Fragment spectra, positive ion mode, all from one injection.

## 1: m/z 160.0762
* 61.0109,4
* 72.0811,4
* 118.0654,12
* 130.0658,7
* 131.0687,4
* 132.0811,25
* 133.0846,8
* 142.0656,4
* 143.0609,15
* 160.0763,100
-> C10H10NO+; most likely C10H9NO as [M+H]+. No structure assigned. Collision energy 50.
Structure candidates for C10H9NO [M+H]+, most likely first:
- Indole-3-acetaldehyde, O=CCc1c[nH]c2ccccc12: 0.46
- something else: 0.54
Annotated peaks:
- 160.0763 C10H10NO+ precursor
- 142.0656 C10H8N+
- 132.0811 C9H10N+
- 130.0658 C9H8N+
- 118.0654 C8H8N+

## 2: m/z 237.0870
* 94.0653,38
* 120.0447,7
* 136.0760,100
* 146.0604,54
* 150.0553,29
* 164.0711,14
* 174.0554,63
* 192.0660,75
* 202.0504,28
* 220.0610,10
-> Putatively Formylkynurenine (C11H12N2O4, [M+H]+): c1ccc(NC=O)c(C(=O)CC(N)C(=O)O)c1. Collision energy 30.
Annotated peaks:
- 220.0610 C11H10NO4+
- 202.0504 C11H8NO3+
- 192.0660 C10H10NO3+
- 174.0554 C10H8NO2+
- 164.0711 C9H10NO2+ from *CC(=O)c1ccccc1NC=O
- 150.0553 C8H8NO2+ from *C(=O)c1ccccc1NC=O
- 146.0604 C9H8NO+
- 136.0760 C8H10NO+
- 120.0447 C7H6NO+ from *c1ccccc1NC=O
- 94.0653 C6H8N+

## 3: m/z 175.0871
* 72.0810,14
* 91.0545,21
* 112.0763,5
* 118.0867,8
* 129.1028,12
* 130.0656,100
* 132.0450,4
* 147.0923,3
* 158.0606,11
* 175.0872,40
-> Ion formula probably C10H11N2O+. Collision energy 30.
Annotated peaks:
- 175.0872 C10H11N2O+ precursor
- 158.0606 C10H8NO+
- 130.0656 C9H8N+
- 91.0545 C7H7+

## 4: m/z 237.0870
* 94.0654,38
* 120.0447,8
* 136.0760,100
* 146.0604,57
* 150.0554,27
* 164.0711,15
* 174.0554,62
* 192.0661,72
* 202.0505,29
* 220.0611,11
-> Formylkynurenine, C11H12N2O4, [M+H]+, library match (level 2). SMILES OC(=O)C(N)CC(=O)c1ccccc1NC=O. Collision energy 30.
Annotated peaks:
- 220.0611 C11H10NO4+
- 202.0505 C11H8NO3+
- 192.0661 C10H10NO3+
- 174.0554 C10H8NO2+
- 164.0711 C9H10NO2+ from *CC(=O)c1ccccc1NC=O
- 150.0554 C8H8NO2+ from *C(=O)c1ccccc1NC=O
- 146.0604 C9H8NO+
- 136.0760 C8H10NO+
- 120.0447 C7H6NO+ from *c1ccccc1NC=O
- 94.0654 C6H8N+

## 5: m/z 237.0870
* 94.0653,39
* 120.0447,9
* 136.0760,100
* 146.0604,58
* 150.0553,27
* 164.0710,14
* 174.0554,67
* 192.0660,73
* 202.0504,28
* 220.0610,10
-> [M+H]+ of Formylkynurenine (C11H12N2O4); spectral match. NC(CC(=O)c1ccccc1NC=O)C(=O)O. Collision energy 30.
Annotated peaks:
- 220.0610 C11H10NO4+
- 202.0504 C11H8NO3+
- 192.0660 C10H10NO3+
- 174.0554 C10H8NO2+
- 164.0710 C9H10NO2+ from *CC(=O)c1ccccc1NC=O
- 150.0553 C8H8NO2+ from *C(=O)c1ccccc1NC=O
- 146.0604 C9H8NO+
- 136.0760 C8H10NO+
- 120.0447 C7H6NO+ from *c1ccccc1NC=O
- 94.0653 C6H8N+

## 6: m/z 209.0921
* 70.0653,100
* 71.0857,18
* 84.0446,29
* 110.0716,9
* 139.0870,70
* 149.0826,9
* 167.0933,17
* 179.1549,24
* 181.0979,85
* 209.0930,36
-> The ion is C10H13N2O3+. Collision energy 30.
Structure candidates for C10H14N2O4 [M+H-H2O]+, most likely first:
- Cyclo(Pro-Glu), O=C(O)CCC1NC(=O)C2CCCN2C1=O: 0.21
- PyroGlu-Pro, O=C1CCC(C(=O)N2CCCC2C(=O)O)N1: 0.04
- something else: 0.75
Annotated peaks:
- 209.0930 C10H13N2O3+ precursor
- 181.0979 C9H13N2O2+
- 139.0870 C7H11N2O+
- 84.0446 C4H6NO+
- 70.0653 C4H8N+

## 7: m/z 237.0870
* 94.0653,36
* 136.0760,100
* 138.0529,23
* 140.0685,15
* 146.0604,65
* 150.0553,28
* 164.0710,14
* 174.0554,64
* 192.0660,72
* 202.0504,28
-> Level 2: Formylkynurenine | C11H12N2O4 | [M+H]+ | NC(CC(=O)c1ccccc1NC=O)C(=O)O. Collision energy 30.
Annotated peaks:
- 202.0504 C11H8NO3+
- 192.0660 C10H10NO3+
- 174.0554 C10H8NO2+
- 164.0710 C9H10NO2+ from *CC(=O)c1ccccc1NC=O
- 150.0553 C8H8NO2+ from *C(=O)c1ccccc1NC=O
- 146.0604 C9H8NO+
- 136.0760 C8H10NO+
- 94.0653 C6H8N+

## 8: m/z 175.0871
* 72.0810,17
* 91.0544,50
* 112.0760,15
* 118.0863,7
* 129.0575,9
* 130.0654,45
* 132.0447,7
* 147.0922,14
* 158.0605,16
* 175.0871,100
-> Ion formula probably C10H11N2O+. Collision energy 30.
Annotated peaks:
- 175.0871 C10H11N2O+ precursor
- 158.0605 C10H8NO+
- 147.0922 C9H11N2+
- 132.0447 C8H6NO+
- 130.0654 C9H8N+
- 129.0575 C9H7N+•
- 91.0544 C7H7+

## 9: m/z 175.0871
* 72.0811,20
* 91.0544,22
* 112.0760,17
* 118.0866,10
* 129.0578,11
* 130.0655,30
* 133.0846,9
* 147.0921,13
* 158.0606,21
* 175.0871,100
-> Ion formula probably C10H11N2O+. Collision energy 30.
Annotated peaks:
- 175.0871 C10H11N2O+ precursor
- 158.0606 C10H8NO+
- 147.0921 C9H11N2+
- 130.0655 C9H8N+
- 129.0578 C9H7N+•
- 91.0544 C7H7+

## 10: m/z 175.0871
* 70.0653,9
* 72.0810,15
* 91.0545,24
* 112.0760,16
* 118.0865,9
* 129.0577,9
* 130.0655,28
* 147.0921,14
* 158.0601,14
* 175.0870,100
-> Ion formula probably C10H11N2O+. Collision energy 30.
Annotated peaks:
- 175.0870 C10H11N2O+ precursor
- 158.0601 C10H8NO+
- 147.0921 C9H11N2+
- 130.0655 C9H8N+
- 129.0577 C9H7N+•
- 91.0545 C7H7+
- 70.0653 C4H8N+

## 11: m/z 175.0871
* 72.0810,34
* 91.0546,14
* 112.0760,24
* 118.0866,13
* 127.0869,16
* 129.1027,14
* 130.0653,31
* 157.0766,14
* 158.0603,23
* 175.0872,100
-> Not annotated. Collision energy 30.

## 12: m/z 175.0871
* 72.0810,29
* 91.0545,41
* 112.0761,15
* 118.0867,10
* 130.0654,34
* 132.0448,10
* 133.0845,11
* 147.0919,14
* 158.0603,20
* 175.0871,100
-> Ion formula probably C10H11N2O+. Collision energy 30.
Annotated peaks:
- 175.0871 C10H11N2O+ precursor
- 158.0603 C10H8NO+
- 147.0919 C9H11N2+
- 132.0448 C8H6NO+
- 130.0654 C9H8N+
- 91.0545 C7H7+

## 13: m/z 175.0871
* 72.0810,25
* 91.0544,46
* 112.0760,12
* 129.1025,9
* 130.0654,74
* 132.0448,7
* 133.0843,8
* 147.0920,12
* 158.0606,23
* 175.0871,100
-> Ion formula probably C10H11N2O+. Collision energy 30.
Annotated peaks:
- 175.0871 C10H11N2O+ precursor
- 158.0606 C10H8NO+
- 147.0920 C9H11N2+
- 132.0448 C8H6NO+
- 130.0654 C9H8N+
- 91.0544 C7H7+

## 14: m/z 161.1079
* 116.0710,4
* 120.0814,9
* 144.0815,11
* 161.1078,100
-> The ion is C10H13N2+. Collision energy 20.
Annotated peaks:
- 161.1078 C10H13N2+ precursor
- 144.0815 C10H10N+
- 120.0814 C8H10N+

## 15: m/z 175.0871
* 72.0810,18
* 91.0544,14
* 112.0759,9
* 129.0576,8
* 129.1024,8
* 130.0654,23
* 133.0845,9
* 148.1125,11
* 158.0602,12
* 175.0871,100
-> The ion is C10H11N2O+. Collision energy 30.
Annotated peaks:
- 175.0871 C10H11N2O+ precursor
- 158.0602 C10H8NO+
- 130.0654 C9H8N+
- 129.0576 C9H7N+•
- 91.0544 C7H7+

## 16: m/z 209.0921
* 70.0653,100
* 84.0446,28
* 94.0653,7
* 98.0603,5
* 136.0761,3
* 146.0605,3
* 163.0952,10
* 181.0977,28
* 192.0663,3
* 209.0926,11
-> The ion is C10H13N2O3+. Collision energy 30.
Structure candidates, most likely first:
- 1,7-diazatricyclo[7.3.0.03,7]dodecane-2,6,8-trione, O=C1C2CCC(=O)N2C(=O)C2CCCN12 as [M+H]+: 0.21
- Cyclo(Pro-Glu), O=C(O)CCC1NC(=O)C2CCCN2C1=O as [M+H-H2O]+: 0.10
- PyroGlu-Pro, O=C1CCC(C(=O)N2CCCC2C(=O)O)N1 as [M+H-H2O]+: 0.06
- something else: 0.63
Annotated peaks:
- 209.0926 C10H13N2O3+ precursor
- 181.0977 C9H13N2O2+
- 98.0603 C5H8NO+
- 94.0653 C6H8N+
- 84.0446 C4H6NO+
- 70.0653 C4H8N+

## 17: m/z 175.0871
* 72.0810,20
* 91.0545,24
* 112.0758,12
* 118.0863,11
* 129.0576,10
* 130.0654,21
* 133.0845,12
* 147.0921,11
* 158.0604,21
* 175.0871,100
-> Ion formula probably C10H11N2O+. Collision energy 30.
Annotated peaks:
- 175.0871 C10H11N2O+ precursor
- 158.0604 C10H8NO+
- 147.0921 C9H11N2+
- 130.0654 C9H8N+
- 129.0576 C9H7N+•
- 91.0545 C7H7+

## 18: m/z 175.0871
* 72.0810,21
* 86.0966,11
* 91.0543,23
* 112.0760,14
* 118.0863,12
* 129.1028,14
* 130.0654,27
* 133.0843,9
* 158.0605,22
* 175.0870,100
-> Ion formula probably C10H11N2O+. Collision energy 30.
Annotated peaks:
- 175.0870 C10H11N2O+ precursor
- 158.0605 C10H8NO+
- 130.0654 C9H8N+
- 91.0543 C7H7+

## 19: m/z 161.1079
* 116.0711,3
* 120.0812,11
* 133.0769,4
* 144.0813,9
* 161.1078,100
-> The ion is C10H13N2+. Collision energy 20.
Annotated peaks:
- 161.1078 C10H13N2+ precursor
- 144.0813 C10H10N+
- 133.0769 C8H9N2+
- 120.0812 C8H10N+

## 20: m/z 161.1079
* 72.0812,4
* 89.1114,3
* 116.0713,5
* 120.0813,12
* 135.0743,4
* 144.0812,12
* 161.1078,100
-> The ion is C10H13N2+. Collision energy 20.
Annotated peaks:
- 161.1078 C10H13N2+ precursor
- 144.0812 C10H10N+
- 120.0813 C8H10N+
- 72.0812 C4H10N+

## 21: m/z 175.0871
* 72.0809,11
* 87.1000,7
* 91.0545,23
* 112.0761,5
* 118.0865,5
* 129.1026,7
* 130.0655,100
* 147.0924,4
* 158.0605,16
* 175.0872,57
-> Ion formula probably C10H11N2O+. Collision energy 30.
Annotated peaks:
- 175.0872 C10H11N2O+ precursor
- 158.0605 C10H8NO+
- 147.0924 C9H11N2+
- 130.0655 C9H8N+
- 91.0545 C7H7+

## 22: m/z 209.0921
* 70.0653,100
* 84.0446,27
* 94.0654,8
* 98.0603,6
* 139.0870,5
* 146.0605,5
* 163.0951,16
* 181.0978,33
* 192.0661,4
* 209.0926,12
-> The ion is C10H13N2O3+. Class: Carboxylic acids and derivatives. Collision energy 30.
Structure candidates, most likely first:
- 1,7-diazatricyclo[7.3.0.03,7]dodecane-2,6,8-trione, O=C1C2CCC(=O)N2C(=O)C2CCCN12 as [M+H]+: 0.21
- Cyclo(Pro-Glu), O=C(O)CCC1NC(=O)C2CCCN2C1=O as [M+H-H2O]+: 0.10
- PyroGlu-Pro, O=C1CCC(C(=O)N2CCCC2C(=O)O)N1 as [M+H-H2O]+: 0.06
- something else: 0.63
Annotated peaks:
- 209.0926 C10H13N2O3+ precursor
- 192.0661 C10H10NO3+
- 181.0978 C9H13N2O2+
- 146.0605 C9H8NO+
- 139.0870 C7H11N2O+
- 98.0603 C5H8NO+
- 94.0654 C6H8N+
- 84.0446 C4H6NO+
- 70.0653 C4H8N+

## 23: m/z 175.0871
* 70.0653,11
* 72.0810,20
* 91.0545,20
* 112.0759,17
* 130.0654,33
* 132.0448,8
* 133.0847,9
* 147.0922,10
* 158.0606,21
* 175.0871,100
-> Ion formula probably C10H11N2O+. Collision energy 30.
Annotated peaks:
- 175.0871 C10H11N2O+ precursor
- 158.0606 C10H8NO+
- 147.0922 C9H11N2+
- 132.0448 C8H6NO+
- 130.0654 C9H8N+
- 91.0545 C7H7+
- 70.0653 C4H8N+

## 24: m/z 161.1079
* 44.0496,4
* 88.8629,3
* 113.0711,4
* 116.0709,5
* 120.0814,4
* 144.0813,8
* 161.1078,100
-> The ion is C10H13N2+. Collision energy 20.
Annotated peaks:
- 161.1078 C10H13N2+ precursor
- 144.0813 C10H10N+
- 120.0814 C8H10N+
- 44.0496 C2H6N+

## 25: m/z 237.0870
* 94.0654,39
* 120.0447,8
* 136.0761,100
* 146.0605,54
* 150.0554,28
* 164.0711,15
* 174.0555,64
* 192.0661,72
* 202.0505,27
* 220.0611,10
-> Level 2: Formylkynurenine | C11H12N2O4 | [M+H]+ | NC(CC(=O)c1ccccc1NC=O)C(=O)O. Collision energy 30.
Annotated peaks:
- 220.0611 C11H10NO4+
- 202.0505 C11H8NO3+
- 192.0661 C10H10NO3+
- 174.0555 C10H8NO2+
- 164.0711 C9H10NO2+ from *CC(=O)c1ccccc1NC=O
- 150.0554 C8H8NO2+ from *C(=O)c1ccccc1NC=O
- 146.0605 C9H8NO+
- 136.0761 C8H10NO+
- 120.0447 C7H6NO+ from *c1ccccc1NC=O
- 94.0654 C6H8N+

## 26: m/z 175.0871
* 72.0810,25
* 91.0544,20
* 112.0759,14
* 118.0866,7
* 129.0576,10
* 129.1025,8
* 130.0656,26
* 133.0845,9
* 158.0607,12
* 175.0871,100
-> The ion is C10H11N2O+. Collision energy 30.
Annotated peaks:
- 175.0871 C10H11N2O+ precursor
- 158.0607 C10H8NO+
- 130.0656 C9H8N+
- 129.0576 C9H7N+•
- 91.0544 C7H7+

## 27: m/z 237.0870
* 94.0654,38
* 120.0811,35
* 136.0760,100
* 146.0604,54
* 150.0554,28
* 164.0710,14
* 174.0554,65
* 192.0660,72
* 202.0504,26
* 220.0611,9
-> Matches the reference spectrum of Formylkynurenine. Formula C11H12N2O4, ion [M+H]+, structure NC(CC(=O)c1ccccc1NC=O)C(=O)O. Collision energy 30.
Annotated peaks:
- 220.0611 C11H10NO4+
- 202.0504 C11H8NO3+
- 192.0660 C10H10NO3+
- 174.0554 C10H8NO2+
- 164.0710 C9H10NO2+ from *CC(=O)c1ccccc1NC=O
- 150.0554 C8H8NO2+ from *C(=O)c1ccccc1NC=O
- 146.0604 C9H8NO+
- 136.0760 C8H10NO+
- 94.0654 C6H8N+

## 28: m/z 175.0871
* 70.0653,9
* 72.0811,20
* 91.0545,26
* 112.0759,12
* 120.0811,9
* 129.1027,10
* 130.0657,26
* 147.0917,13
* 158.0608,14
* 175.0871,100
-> Ion formula probably C10H11N2O+. Collision energy 30.
Annotated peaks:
- 175.0871 C10H11N2O+ precursor
- 158.0608 C10H8NO+
- 147.0917 C9H11N2+
- 130.0657 C9H8N+
- 120.0811 C8H10N+
- 91.0545 C7H7+
- 70.0653 C4H8N+

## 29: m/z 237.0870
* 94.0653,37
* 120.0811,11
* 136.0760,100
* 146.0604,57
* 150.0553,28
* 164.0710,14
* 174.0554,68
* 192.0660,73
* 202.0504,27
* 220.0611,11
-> Level 2: Formylkynurenine | C11H12N2O4 | [M+H]+ | NC(CC(=O)c1ccccc1NC=O)C(=O)O. Collision energy 30.
Annotated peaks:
- 220.0611 C11H10NO4+
- 202.0504 C11H8NO3+
- 192.0660 C10H10NO3+
- 174.0554 C10H8NO2+
- 164.0710 C9H10NO2+ from *CC(=O)c1ccccc1NC=O
- 150.0553 C8H8NO2+ from *C(=O)c1ccccc1NC=O
- 146.0604 C9H8NO+
- 136.0760 C8H10NO+
- 94.0653 C6H8N+

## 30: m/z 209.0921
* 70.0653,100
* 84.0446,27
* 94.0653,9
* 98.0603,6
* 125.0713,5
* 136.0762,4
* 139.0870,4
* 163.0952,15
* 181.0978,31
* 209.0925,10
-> The ion is C10H13N2O3+. Collision energy 30.
Structure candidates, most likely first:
- 1,7-diazatricyclo[7.3.0.03,7]dodecane-2,6,8-trione, O=C1C2CCC(=O)N2C(=O)C2CCCN12 as [M+H]+: 0.21
- Cyclo(Pro-Glu), O=C(O)CCC1NC(=O)C2CCCN2C1=O as [M+H-H2O]+: 0.10
- PyroGlu-Pro, O=C1CCC(C(=O)N2CCCC2C(=O)O)N1 as [M+H-H2O]+: 0.06
- something else: 0.63
Annotated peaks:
- 209.0925 C10H13N2O3+ precursor
- 181.0978 C9H13N2O2+
- 139.0870 C7H11N2O+
- 136.0762 C8H10NO+
- 125.0713 C6H9N2O+
- 98.0603 C5H8NO+
- 94.0653 C6H8N+
- 84.0446 C4H6NO+
- 70.0653 C4H8N+

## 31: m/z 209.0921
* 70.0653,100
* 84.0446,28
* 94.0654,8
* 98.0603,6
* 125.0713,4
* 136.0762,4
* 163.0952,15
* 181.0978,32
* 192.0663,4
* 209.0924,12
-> The ion is C10H13N2O3+. Collision energy 30.
Structure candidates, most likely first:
- 1,7-diazatricyclo[7.3.0.03,7]dodecane-2,6,8-trione, O=C1C2CCC(=O)N2C(=O)C2CCCN12 as [M+H]+: 0.21
- Cyclo(Pro-Glu), O=C(O)CCC1NC(=O)C2CCCN2C1=O as [M+H-H2O]+: 0.10
- PyroGlu-Pro, O=C1CCC(C(=O)N2CCCC2C(=O)O)N1 as [M+H-H2O]+: 0.06
- something else: 0.63
Annotated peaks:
- 209.0924 C10H13N2O3+ precursor
- 192.0663 C10H10NO3+
- 181.0978 C9H13N2O2+
- 98.0603 C5H8NO+
- 94.0654 C6H8N+
- 84.0446 C4H6NO+
- 70.0653 C4H8N+

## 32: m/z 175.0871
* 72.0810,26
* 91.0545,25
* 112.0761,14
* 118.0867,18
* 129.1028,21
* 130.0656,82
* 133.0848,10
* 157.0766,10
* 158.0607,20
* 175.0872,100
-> Ion formula probably C10H11N2O+. Collision energy 30.
Annotated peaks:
- 175.0872 C10H11N2O+ precursor
- 158.0607 C10H8NO+
- 157.0766 C10H9N2+
- 130.0656 C9H8N+
- 91.0545 C7H7+

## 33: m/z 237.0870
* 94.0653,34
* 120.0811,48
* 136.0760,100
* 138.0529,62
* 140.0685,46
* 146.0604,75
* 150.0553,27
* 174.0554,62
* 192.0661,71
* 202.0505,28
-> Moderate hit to Formylkynurenine, NC(CC(=O)c1ccccc1NC=O)C(=O)O; C11H12N2O4 as [M+H]+. The formula is firmer than the structure. Collision energy 30.
Annotated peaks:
- 202.0505 C11H8NO3+
- 192.0661 C10H10NO3+
- 174.0554 C10H8NO2+
- 150.0553 C8H8NO2+
- 146.0604 C9H8NO+
- 136.0760 C8H10NO+
- 94.0653 C6H8N+

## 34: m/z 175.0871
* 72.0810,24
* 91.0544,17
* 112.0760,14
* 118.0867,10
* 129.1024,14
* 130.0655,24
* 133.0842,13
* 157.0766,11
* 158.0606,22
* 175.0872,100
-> Unknown. Collision energy 30.

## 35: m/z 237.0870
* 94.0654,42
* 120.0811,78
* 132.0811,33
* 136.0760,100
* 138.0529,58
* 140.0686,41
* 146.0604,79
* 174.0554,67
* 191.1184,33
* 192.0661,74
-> C11H12N2O4, [M+H]+: Formylkynurenine or an isomer (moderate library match). NC(CC(=O)c1ccccc1NC=O)C(=O)O. Collision energy 30.
Annotated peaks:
- 192.0661 C10H10NO3+
- 174.0554 C10H8NO2+
- 146.0604 C9H8NO+
- 136.0760 C8H10NO+
- 94.0654 C6H8N+

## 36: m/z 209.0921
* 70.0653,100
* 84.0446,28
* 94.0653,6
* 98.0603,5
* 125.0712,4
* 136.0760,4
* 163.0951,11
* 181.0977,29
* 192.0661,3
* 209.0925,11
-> The ion is C10H13N2O3+. Class: Carboxylic acids and derivatives. Collision energy 30.
Structure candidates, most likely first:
- 1,7-diazatricyclo[7.3.0.03,7]dodecane-2,6,8-trione, O=C1C2CCC(=O)N2C(=O)C2CCCN12 as [M+H]+: 0.21
- Cyclo(Pro-Glu), O=C(O)CCC1NC(=O)C2CCCN2C1=O as [M+H-H2O]+: 0.10
- PyroGlu-Pro, O=C1CCC(C(=O)N2CCCC2C(=O)O)N1 as [M+H-H2O]+: 0.06
- something else: 0.63
Annotated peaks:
- 209.0925 C10H13N2O3+ precursor
- 181.0977 C9H13N2O2+
- 98.0603 C5H8NO+
- 94.0653 C6H8N+
- 84.0446 C4H6NO+
- 70.0653 C4H8N+

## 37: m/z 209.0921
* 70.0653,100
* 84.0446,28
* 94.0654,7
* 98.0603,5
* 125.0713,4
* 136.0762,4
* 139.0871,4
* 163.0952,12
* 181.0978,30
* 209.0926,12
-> The ion is C10H13N2O3+. Collision energy 30.
Structure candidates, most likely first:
- 1,7-diazatricyclo[7.3.0.03,7]dodecane-2,6,8-trione, O=C1C2CCC(=O)N2C(=O)C2CCCN12 as [M+H]+: 0.21
- Cyclo(Pro-Glu), O=C(O)CCC1NC(=O)C2CCCN2C1=O as [M+H-H2O]+: 0.10
- PyroGlu-Pro, O=C1CCC(C(=O)N2CCCC2C(=O)O)N1 as [M+H-H2O]+: 0.06
- something else: 0.63
Annotated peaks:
- 209.0926 C10H13N2O3+ precursor
- 181.0978 C9H13N2O2+
- 125.0713 C6H9N2O+
- 98.0603 C5H8NO+
- 94.0654 C6H8N+
- 84.0446 C4H6NO+
- 70.0653 C4H8N+

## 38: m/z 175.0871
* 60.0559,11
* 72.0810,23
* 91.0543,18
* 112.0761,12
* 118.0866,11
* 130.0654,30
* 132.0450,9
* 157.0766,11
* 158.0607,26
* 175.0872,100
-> Ion formula probably C10H11N2O+. Collision energy 30.
Annotated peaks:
- 175.0872 C10H11N2O+ precursor
- 158.0607 C10H8NO+
- 157.0766 C10H9N2+
- 132.0450 C8H6NO+
- 130.0654 C9H8N+
- 91.0543 C7H7+

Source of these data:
Organism or sample type: Bacteroides uniformis
MS platform: Thermo Orbitrap Exploris 480
Preparation in this study: Cell-free culture supernatants cleaned by C18 96-well SPE, eluted with 80% acetonitrile, reconstituted in 2% acetonitrile. Reversed-phase UPLC (CORTECS T3), positive ESI, Exploris 480 PRM, quantified in Skyline.
Material: culture supernatant
Strain: strain C4
Medium: tryptic soy broth
Sample: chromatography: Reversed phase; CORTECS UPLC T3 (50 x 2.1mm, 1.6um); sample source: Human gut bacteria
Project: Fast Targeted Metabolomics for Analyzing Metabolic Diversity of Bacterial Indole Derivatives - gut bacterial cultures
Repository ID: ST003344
